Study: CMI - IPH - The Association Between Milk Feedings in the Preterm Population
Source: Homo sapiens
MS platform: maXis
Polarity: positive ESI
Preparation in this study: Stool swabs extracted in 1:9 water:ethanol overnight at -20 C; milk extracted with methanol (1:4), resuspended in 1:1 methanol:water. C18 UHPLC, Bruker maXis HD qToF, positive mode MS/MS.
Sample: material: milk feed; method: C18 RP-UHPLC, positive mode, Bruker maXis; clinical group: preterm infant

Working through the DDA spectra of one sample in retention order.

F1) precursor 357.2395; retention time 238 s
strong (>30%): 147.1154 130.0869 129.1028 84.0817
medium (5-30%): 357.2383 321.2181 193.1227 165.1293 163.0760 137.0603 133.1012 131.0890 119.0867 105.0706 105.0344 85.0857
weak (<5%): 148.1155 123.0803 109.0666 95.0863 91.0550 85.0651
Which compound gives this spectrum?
Ion C18H33N2O5+, likely [M+H]+ of C18H32N2O5; structure open. Class: Carboxylic acids and derivatives. Confidence 0.97.

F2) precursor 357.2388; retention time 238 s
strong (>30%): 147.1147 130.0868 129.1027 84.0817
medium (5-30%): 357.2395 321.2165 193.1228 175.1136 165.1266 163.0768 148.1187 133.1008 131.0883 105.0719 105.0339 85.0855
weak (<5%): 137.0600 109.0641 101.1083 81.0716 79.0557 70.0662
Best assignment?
Main product ions: 130.0868 C6H12NO2+, 129.1027 C6H13N2O+, 84.0817 C5H10N+. Ion C18H33N2O5+, likely [M+H]+ of C18H32N2O5; structure open. Class: Carboxylic acids and derivatives. Confidence 0.97.

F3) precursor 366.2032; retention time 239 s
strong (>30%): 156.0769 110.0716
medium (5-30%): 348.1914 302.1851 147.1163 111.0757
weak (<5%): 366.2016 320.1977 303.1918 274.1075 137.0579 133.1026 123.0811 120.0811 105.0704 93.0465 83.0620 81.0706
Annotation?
Fragment formulas: 348.1914 C18H26N3O4+, 156.0769 C6H10N3O2+, 147.1163 C11H15+, 110.0716 C5H8N3+. Ion C18H28N3O5+, likely [M+H]+ of C18H27N3O5; structure open. Class: Carboxylic acids and derivatives. Confidence 0.98.

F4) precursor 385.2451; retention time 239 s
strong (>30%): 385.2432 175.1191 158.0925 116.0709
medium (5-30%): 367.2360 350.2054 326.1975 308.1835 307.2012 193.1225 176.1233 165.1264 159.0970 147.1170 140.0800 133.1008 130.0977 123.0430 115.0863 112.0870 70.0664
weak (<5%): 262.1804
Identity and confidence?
Ion C18H33N4O5+, likely [M+H]+ of C18H32N4O5; structure open. Class: Carboxylic acids and derivatives. Confidence 0.97.

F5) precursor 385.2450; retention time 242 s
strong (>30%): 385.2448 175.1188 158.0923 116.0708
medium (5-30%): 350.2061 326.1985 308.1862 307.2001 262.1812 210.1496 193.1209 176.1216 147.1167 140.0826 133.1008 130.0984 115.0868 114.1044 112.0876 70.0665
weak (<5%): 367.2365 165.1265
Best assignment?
Peaks explained: 175.1188 C6H15N4O2+, 158.0923 C6H12N3O2+, 116.0708 C5H10NO2+. Ion C18H33N4O5+, likely [M+H]+ of C18H32N4O5; structure open. Class: Carboxylic acids and derivatives. Confidence 0.98.

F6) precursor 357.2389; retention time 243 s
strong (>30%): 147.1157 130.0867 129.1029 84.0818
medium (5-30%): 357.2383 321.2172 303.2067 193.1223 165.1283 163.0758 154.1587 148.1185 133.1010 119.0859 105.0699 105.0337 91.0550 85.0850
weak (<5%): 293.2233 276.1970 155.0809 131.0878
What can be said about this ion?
Assigned ions: 130.0867 C6H12NO2+, 129.1029 C6H13N2O+, 84.0818 C5H10N+. Ion C18H33N2O5+, likely [M+H]+ of C18H32N2O5; structure open. Class: Carboxylic acids and derivatives. Confidence 0.97.

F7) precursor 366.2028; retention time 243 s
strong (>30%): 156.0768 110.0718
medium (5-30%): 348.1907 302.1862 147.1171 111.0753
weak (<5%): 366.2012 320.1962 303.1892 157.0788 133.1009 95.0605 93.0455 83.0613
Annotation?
Fragment formulas: 156.0768 C6H10N3O2+, 110.0718 C5H8N3+, 95.0605 C5H7N2+, 93.0455 C5H5N2+, 83.0613 C4H7N2+. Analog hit: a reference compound | CCCCCCCCCC(=O)N=C(Cc1c[nH]cn1)C(=O)O | [M+H]+ | delta +58.0055 | +C2H2O2. Ion C18H28N3O5+, neutral C18H27N3O5. The formula is firmer than the structure.

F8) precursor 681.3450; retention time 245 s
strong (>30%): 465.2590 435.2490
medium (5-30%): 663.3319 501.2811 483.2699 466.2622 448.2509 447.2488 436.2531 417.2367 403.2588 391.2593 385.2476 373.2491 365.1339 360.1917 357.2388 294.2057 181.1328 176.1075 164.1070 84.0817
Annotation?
Level 4: C33H42F2N10O4 | [M+H]+.

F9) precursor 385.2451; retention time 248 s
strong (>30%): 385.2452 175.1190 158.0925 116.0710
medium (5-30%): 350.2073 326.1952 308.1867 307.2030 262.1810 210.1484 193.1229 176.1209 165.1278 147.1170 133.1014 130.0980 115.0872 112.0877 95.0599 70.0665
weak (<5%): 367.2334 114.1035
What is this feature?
Ion C18H33N4O5+, likely [M+H]+ of C18H32N4O5; structure open. Class: Carboxylic acids and derivatives. Confidence 0.98.

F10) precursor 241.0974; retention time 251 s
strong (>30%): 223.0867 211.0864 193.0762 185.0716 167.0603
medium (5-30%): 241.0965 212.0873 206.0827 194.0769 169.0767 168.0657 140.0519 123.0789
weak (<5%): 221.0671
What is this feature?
Ion C14H13N2O2+, likely [M+H]+ of C14H12N2O2; structure open. Confidence 1.00.
Chance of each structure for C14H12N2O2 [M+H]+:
  3-hydroxy-1-(9H-pyrido[3,4-b]indol-1-yl)propan-1-one, O=C(CCO)c1nccc2c1[nH]c1ccccc12 (in silico) 19%
  something else 81%

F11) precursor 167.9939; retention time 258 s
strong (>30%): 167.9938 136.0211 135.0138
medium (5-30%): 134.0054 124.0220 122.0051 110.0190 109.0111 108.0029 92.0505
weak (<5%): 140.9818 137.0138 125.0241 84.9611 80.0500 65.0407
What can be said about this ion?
Assigned ions: 136.0211 C7H6NS+, 134.0054 C7H4NS+, 124.0220 C6H6NS+, 109.0111 C6H5S+, 92.0505 C6H6N+. Neutral formula C7H5NS2 ([M+H]+); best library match 2-Mercaptobenzothiazole, SMILES S=c1[nH]c2ccccc2s1. Regioisomers cannot be ruled out by MS2. Compound class: Organoheterocyclic compounds / Benzothiazoles.

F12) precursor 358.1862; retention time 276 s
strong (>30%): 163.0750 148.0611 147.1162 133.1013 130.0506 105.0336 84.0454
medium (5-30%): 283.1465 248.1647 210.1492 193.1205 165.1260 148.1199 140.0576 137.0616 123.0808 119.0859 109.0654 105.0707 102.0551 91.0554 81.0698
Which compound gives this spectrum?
Composition C17H28NO7+; not identified further. Class: Carboxylic acids and derivatives. Confidence 1.00.

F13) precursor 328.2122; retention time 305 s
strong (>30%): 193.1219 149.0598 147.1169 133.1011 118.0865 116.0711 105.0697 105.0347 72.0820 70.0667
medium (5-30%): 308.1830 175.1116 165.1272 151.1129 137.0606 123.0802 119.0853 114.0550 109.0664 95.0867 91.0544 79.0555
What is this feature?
Composition C17H30NO5+; not identified further. Confidence 0.94.

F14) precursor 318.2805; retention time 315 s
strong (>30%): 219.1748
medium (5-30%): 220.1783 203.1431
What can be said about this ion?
Composition C21H36NO+; not identified further. Confidence 1.00.

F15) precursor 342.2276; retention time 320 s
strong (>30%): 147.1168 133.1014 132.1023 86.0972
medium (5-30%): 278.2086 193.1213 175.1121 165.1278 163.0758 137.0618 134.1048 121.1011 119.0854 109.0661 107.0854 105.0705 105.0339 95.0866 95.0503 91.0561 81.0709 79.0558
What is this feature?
Ion C18H32NO5+, likely [M+H]+ of C18H31NO5; structure open. Class: Carboxylic acids and derivatives. Confidence 0.94.

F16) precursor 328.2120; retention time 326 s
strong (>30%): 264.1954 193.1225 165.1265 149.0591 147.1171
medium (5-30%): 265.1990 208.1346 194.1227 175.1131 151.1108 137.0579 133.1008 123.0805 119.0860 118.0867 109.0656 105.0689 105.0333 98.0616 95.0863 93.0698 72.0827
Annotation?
Fragments: 264.1954 C16H26NO2+, 193.1225 C12H17O2+, 147.1171 C11H15+. Composition C17H30NO5+; not identified further. Class: Carboxylic acids and derivatives. Confidence 0.99.

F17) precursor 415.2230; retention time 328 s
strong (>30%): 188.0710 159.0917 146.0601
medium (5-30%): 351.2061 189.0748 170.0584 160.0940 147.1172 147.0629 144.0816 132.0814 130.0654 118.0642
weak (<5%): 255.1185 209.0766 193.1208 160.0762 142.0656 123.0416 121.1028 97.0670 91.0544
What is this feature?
Ion C23H31N2O5+, likely [M+H]+ of C23H30N2O5; structure open. Class: Carboxylic acids and derivatives. Confidence 0.96.

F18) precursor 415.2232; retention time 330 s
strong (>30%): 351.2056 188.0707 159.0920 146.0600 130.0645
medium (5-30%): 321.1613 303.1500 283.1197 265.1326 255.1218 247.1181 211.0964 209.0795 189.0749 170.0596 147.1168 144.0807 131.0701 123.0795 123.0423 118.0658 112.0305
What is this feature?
Ion C23H31N2O5+, likely [M+H]+ of C23H30N2O5; structure open. Class: Carboxylic acids and derivatives. Confidence 0.93.

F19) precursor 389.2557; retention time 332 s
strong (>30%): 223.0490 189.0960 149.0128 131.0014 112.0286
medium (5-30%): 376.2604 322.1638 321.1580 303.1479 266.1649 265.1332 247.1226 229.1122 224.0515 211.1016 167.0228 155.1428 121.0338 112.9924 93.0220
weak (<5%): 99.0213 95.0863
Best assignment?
No confident match or formula.

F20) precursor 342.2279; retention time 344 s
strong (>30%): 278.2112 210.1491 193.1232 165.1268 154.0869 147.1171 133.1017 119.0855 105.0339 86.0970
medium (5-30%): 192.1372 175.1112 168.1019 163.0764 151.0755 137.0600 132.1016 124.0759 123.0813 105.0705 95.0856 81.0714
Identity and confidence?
Ion C18H32NO5+, likely [M+H]+ of C18H31NO5; structure open. Class: Carboxylic acids and derivatives. Confidence 0.95.
